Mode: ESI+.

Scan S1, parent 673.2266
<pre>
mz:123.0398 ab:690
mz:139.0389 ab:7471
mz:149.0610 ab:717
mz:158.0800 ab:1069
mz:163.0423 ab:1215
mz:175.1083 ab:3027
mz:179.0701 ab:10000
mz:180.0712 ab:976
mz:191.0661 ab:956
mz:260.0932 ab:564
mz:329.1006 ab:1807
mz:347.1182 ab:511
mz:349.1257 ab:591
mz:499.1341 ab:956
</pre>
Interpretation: No annotation. Eluted at 240 s.

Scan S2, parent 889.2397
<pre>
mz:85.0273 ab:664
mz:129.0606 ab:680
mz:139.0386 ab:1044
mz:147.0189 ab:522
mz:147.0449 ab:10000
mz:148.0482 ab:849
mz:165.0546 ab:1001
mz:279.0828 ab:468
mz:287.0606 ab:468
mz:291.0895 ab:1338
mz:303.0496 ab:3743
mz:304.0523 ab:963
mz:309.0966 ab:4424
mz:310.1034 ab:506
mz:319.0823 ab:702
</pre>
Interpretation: Level 3: C41H44O22 | [M+H]+ | camelliquercetiside C or isomer | C(OC1OC(C)C(O)C(O)C1O)C1OC(Oc2c(-c3ccc(O)c(O)c3)oc3cc(O)cc(O)c3c2=O)C(OC(=O)C=Cc2ccc(O)cc2)C(OC2OCC(O)C(O)C2O)C1O. Compound class: Flavonoids. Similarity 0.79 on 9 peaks. Eluted at 269 s.
Assigned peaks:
147.0449: C9H7O2+
165.0546: C9H9O3+
303.0496: C15H11O7+
309.0966: C15H17O7+

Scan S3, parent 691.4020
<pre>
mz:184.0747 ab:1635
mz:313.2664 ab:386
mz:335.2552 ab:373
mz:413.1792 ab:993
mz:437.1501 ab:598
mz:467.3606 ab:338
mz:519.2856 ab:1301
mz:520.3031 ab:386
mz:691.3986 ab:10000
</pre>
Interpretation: Ion C39H48FN10O+; neutral C39H47FN10O, RDBE 21; structure open. Eluted at 478 s.
Assigned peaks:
313.2664: C18H34FN2O+
335.2552: C17H31N6O+
437.1501: C23H16FN9+•
691.3986: C39H48FN10O+ precursor

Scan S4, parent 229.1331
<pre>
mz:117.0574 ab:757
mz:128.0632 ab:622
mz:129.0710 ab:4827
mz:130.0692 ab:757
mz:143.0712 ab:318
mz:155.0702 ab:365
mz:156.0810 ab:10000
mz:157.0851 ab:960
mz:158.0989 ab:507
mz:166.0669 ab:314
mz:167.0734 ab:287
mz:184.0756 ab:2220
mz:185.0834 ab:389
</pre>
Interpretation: Ion C14H17N2O+, likely [M+H]+ of C14H16N2O; structure open. Likely class: Indoles and derivatives. (p = 0.96). Eluted at 277 s.
Assigned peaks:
129.0710: C10H9+
156.0810: C11H10N+ (C3H7NO lost)
184.0756: C12H10NO+ (C2H7N lost)

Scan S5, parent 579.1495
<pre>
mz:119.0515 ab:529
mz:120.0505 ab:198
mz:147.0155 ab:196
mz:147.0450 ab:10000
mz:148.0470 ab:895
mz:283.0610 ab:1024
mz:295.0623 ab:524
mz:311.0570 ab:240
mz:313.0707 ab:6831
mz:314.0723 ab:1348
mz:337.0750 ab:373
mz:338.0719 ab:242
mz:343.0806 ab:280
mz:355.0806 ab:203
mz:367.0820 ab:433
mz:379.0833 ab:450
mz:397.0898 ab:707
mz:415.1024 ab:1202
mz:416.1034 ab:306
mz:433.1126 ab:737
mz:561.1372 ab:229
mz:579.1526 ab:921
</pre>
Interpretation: Ion C30H27O12+, likely [M+H]+ of C30H26O12; structure open. Likely class: Flavonoids. (p = 0.99). Eluted at 282 s.
Possible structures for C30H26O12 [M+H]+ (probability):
Vitexin 2''-O-p-coumarate, O=C(C=Cc1ccc(O)cc1)OC1C(c2c(O)cc(O)c3c(=O)cc(-c4ccc(O)cc4)oc23)OC(CO)C(O)C1O (0.32)
O=C(C=Cc1ccc(O)cc1)OCC1OC(c2c(O)cc(O)c3c(=O)cc(-c4ccc(O)cc4)oc23)C(O)C(O)C1O (in silico) (0.14)
none of these (0.54)
Assigned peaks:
147.0450: C9H7O2+
283.0610: C16H11O5+
295.0623: C17H11O5+
313.0707: C17H13O6+
367.0820: C20H15O7+
379.0833: C21H15O7+
415.1024: C21H19O9+
433.1126: C21H21O10+
579.1526: C30H27O12+ precursor

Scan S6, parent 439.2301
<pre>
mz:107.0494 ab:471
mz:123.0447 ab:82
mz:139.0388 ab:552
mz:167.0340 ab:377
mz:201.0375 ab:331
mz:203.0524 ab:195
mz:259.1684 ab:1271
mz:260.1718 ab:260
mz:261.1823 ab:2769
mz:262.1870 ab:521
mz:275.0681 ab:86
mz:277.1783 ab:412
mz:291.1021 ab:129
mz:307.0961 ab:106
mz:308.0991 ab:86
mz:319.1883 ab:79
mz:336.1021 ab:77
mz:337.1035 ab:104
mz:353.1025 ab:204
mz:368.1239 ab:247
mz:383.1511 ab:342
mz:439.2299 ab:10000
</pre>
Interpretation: Ion C21H36NaO8+, likely [M+Na]+ of C21H36O8; structure open. (p = 0.96). Eluted at 259 s.
Assigned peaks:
107.0494: C7H7O+
139.0388: C7H7O3+
167.0340: C8H7O4+
201.0375: C6H10NaO6+
203.0524: C6H12NaO6+
259.1684: C15H24NaO2+
261.1823: C15H26NaO2+
277.1783: C15H26NaO3+
439.2299: C21H36NaO8+ precursor

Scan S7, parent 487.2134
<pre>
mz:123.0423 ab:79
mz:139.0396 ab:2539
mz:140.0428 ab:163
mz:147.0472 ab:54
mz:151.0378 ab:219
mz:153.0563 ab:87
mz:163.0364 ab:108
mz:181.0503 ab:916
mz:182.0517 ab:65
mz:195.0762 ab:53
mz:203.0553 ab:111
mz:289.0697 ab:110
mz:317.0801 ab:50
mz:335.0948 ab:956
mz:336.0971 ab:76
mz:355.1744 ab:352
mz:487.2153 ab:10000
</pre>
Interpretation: Ion C21H36NaO11+, likely [M+Na]+ of C21H36O11; structure open. (p = 0.97). Eluted at 235 s.
Assigned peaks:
139.0396: C7H7O3+
151.0378: C6H8NaO3+
163.0364: C7H8NaO3+
181.0503: C9H9O4+
203.0553: C8H11O6+
335.0948: C11H20NaO10+
355.1744: C16H28NaO7+
487.2153: C21H36NaO11+ precursor

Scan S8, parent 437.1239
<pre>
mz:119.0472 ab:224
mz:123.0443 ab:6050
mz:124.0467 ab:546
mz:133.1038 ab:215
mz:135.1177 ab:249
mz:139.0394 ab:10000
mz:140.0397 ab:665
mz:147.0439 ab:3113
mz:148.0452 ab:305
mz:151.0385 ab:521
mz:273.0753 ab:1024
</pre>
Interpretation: Ion C24H21O8+, likely [M+H]+ of C24H20O8; structure open. Likely class: Flavonoids. (p = 0.99). Eluted at 271 s.
Possible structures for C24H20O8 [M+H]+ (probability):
O=C(C=Cc1ccc(O)cc1)OC1Cc2c(O)cc(O)cc2OC1c1ccc(O)c(O)c1 (in silico) (0.20)
none of these (0.80)
Assigned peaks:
123.0443: C7H7O2+
139.0394: C7H7O3+
147.0439: C9H7O2+
151.0385: C8H7O3+
273.0753: C15H13O5+

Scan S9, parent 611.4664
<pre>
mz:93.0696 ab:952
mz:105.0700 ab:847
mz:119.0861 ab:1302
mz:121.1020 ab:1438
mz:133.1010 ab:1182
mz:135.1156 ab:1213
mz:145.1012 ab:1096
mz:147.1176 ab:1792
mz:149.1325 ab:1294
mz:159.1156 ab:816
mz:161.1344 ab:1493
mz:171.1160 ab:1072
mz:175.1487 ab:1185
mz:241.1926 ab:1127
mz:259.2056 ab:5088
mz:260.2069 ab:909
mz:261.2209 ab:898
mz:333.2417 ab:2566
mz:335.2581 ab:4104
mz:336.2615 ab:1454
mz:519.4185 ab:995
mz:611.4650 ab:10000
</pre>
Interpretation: Ion formula C39H63O5+; adduct and structure open. (p = 0.99). Eluted at 547 s.
Assigned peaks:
93.0696: C7H9+
105.0700: C8H9+
119.0861: C9H11+
121.1020: C9H13+
133.1010: C10H13+
145.1012: C11H13+
147.1176: C11H15+
149.1325: C11H17+
175.1487: C13H19+
259.2056: C18H27O+
261.2209: C18H29O+
333.2417: C21H33O3+
335.2581: C21H35O3+
519.4185: C36H55O2+ (C3H8O3 lost)
611.4650: C39H63O5+ precursor

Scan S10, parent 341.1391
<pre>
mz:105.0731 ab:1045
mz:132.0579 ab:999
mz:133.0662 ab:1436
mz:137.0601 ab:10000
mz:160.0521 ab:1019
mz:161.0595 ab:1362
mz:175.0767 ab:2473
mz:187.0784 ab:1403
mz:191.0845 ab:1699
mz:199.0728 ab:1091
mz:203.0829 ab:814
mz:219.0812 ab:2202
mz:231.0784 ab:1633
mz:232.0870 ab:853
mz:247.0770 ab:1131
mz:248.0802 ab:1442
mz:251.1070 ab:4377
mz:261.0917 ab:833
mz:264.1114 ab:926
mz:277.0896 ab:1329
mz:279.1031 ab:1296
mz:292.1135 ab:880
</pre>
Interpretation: Ion formula C20H21O5+; adduct and structure open. (p = 1.00). Eluted at 263 s.
Possible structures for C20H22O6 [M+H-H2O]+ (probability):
Dehydrodiconiferyl alcohol, COc1cc(C2Oc3c(OC)cc(C=CCO)cc3C2CO)ccc1O (0.09)
COc1cc(C2Oc3cc(C=CCO)cc(OC)c3C2CO)ccc1O (0.03)
none of these (0.88)
Assigned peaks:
137.0601: C8H9O2+
160.0521: C10H8O2+•
161.0595: C10H9O2+
175.0767: C11H11O2+
219.0812: C16H11O+
247.0770: C17H11O2+ (C3H10O3 lost)
251.1070: C17H15O2+ (C3H6O3 lost)
261.0917: C18H13O2+ (C2H8O3 lost)
279.1031: C18H15O3+ (C2H6O2 lost)

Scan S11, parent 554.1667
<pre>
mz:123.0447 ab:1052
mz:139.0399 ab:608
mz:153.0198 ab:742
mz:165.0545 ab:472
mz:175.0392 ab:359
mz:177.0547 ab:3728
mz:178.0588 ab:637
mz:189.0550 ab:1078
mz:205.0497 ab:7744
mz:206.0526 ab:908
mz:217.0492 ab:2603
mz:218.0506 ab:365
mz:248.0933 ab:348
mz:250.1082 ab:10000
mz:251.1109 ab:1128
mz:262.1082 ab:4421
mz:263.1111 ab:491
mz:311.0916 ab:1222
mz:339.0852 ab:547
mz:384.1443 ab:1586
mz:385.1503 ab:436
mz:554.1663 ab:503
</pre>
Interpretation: Level 3: C28H27NO11 | [M+H]+ | Purines I-IV gallate or isomer | CCN1C(=O)CCC1c1c(O)cc(O)c2c1OC(c1ccc(O)c(O)c1)C(OC(=O)c1cc(O)c(O)c(O)c1)C2. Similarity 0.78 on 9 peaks. Eluted at 245 s.
Assigned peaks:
123.0447: C7H7O2+
177.0547: C10H9O3+
189.0550: C11H9O3+
205.0497: C11H9O4+
250.1082: C13H16NO4+
262.1082: C14H16NO4+
384.1443: C21H22NO6+
554.1663: C28H28NO11+ precursor

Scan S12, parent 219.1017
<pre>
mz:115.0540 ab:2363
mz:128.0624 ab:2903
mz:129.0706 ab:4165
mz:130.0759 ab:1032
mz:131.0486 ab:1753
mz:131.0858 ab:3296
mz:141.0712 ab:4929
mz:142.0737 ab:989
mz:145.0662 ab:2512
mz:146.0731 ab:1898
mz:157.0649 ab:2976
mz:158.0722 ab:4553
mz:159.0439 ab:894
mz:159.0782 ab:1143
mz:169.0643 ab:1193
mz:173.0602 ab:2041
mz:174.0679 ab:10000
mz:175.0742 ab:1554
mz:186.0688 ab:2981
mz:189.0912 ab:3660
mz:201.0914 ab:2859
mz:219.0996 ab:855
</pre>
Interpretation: Ion formula C13H15O3+; adduct and structure open. (p = 1.00). Eluted at 258 s.
Assigned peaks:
115.0540: C9H7+
128.0624: C10H8+•
129.0706: C10H9+ (C3H6O3 lost)
131.0486: C9H7O+ (C4H8O2 lost)
131.0858: C10H11+ (C3H4O3 lost)
141.0712: C11H9+ (C2H6O3 lost)
145.0662: C10H9O+ (C3H6O2 lost)
146.0731: C10H10O+•
157.0649: C11H9O+ (C2H6O2 lost)
158.0722: C11H10O+•
159.0439: C10H7O2+ (C3H8O lost)
169.0643: C12H9O+ (CH6O2 lost)
173.0602: C11H9O2+ (C2H6O lost)
174.0679: C11H10O2+•
186.0688: C12H10O2+•
189.0912: C12H13O2+ (CH2O lost)
201.0914: C13H13O2+ (H2O lost)
219.0996: C13H15O3+ precursor

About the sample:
Source given for the study: food metagenome
MS platform: maXis
Extract: ethanol-water (19:1)
Method: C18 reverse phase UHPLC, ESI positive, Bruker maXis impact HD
Material: Tea_oolong
Setting: solid material, frozen
Food category: food_source_plant
Dataset: GFOP - Food - Beverage - Data set 1
